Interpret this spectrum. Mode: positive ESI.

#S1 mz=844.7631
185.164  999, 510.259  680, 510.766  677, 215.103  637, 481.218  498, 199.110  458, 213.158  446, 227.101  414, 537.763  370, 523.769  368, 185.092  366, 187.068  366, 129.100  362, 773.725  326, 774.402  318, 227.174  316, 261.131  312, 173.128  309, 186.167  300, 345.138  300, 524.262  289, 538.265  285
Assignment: No confident match or formula. Observed at 269 s.

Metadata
Source: Mus musculus
Mass spectrometer: maXis
Preparation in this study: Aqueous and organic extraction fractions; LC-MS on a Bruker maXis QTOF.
Extract: aqueous
Project: Mouse dataset
Accession: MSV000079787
